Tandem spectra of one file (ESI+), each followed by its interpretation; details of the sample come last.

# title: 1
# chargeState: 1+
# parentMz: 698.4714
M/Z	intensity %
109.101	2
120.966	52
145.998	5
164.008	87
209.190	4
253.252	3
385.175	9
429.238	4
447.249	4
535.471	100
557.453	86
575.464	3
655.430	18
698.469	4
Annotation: Ion C36H70NNaO8P+, likely [M+Na]+ of C36H70NO8P; structure open. Retention 1084 s.
Peak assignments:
698.469 C36H70NNaO8P+ (precursor)
655.430 C34H65NaO8P+ (loss of C2H5N)
557.453 C34H62NaO4+
385.175 C17H31NaO6P+
164.008 C2H8NNaO4P+
145.998 C2H6NNaO3P+

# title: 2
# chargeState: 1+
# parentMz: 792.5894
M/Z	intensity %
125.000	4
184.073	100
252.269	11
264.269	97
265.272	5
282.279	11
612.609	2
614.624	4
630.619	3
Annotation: Level 3: PC O-38:6 | C46H82NO7P | [M+H]+. Retention 1186 s.
Peak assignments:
282.279 C18H36NO+
264.269 C18H34N+
252.269 C17H34N+
184.073 C5H15NO4P+

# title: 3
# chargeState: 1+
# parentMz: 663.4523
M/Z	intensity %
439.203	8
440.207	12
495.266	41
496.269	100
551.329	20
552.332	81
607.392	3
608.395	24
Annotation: [M+H]+ of C42H63O4P. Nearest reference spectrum Tris(2,4-di-tert-butylphenyl)phosphate, CC(C)(C)c1ccc(OP(=O)(Oc2ccc(C(C)(C)C)cc2C(C)(C)C)Oc2ccc(C(C)(C)C)cc2C(C)(C)C)c(C(C)(C)C)c1; the fit is partial, so an isomer is as likely. Retention 1263 s.
Peak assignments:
607.392 C38H56O4P+ (loss of C4H8)
551.329 C34H48O4P+
495.266 C30H40O4P+
439.203 C26H32O4P+

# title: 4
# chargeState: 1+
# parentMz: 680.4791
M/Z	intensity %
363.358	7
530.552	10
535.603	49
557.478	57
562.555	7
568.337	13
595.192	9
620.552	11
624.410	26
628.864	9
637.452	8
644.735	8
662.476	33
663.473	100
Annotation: The ion is C42H67NO4P+. Another ion of the same compound would help confirm this. Retention 1267 s.
Peak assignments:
662.476 C42H65NO3P+ (loss of H2O)
557.478 C40H61O+

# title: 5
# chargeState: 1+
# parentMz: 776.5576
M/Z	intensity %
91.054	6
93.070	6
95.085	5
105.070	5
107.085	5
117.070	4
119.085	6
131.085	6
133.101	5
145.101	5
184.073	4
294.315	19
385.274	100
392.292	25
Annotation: The ion is C45H79NO7P+. Class: Glycerophospholipids. Retention 1286 s.
Peak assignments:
294.315 C20H40N+
184.073 C5H15NO4P+
145.101 C11H13+
133.101 C10H13+
131.085 C10H11+
119.085 C9H11+
117.070 C9H9+
107.085 C8H11+
105.070 C8H9+
95.085 C7H11+
93.070 C7H9+
91.054 C7H7+

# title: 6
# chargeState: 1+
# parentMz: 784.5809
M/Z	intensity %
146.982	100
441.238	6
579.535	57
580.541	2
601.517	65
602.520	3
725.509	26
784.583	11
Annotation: Tentative composition C42H84NNaO8P+. Class: Glycerophospholipids. Retention 1311 s.
Peak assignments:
784.583 C42H84NNaO8P+ (precursor)
725.509 C39H75NaO8P+ (loss of C3H9N)
441.238 C21H39NaO6P+
146.982 C2H5NaO4P+

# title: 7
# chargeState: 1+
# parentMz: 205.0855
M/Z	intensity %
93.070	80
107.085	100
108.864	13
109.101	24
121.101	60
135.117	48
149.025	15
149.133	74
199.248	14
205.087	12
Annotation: The ion is C12H13O3+. Retention 1739 s.
Peak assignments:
205.087 C12H13O3+ (precursor)
149.025 C8H5O3+ (loss of C4H8)
121.101 C9H13+ (loss of C3O3)
107.085 C8H11+ (loss of C4H2O3)
93.070 C7H9+

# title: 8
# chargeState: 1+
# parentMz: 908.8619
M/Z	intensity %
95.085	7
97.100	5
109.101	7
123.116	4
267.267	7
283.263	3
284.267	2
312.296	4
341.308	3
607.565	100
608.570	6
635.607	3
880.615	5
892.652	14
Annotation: Lipid: TG 54:0 (C57H110O6, [M+NH4]+). Retention 1787 s.
Peak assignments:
607.565 C39H75O4+
267.267 C18H35O+
123.116 C9H15+
109.101 C8H13+
97.100 C7H13+
95.085 C7H11+

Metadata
Organism: Homo sapiens
Instrument: LTQ Velos ETD
Clinical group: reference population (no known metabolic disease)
Material: cerebrospinal fluid
Method: lipidomics LC-MS/MS positive mode
Title: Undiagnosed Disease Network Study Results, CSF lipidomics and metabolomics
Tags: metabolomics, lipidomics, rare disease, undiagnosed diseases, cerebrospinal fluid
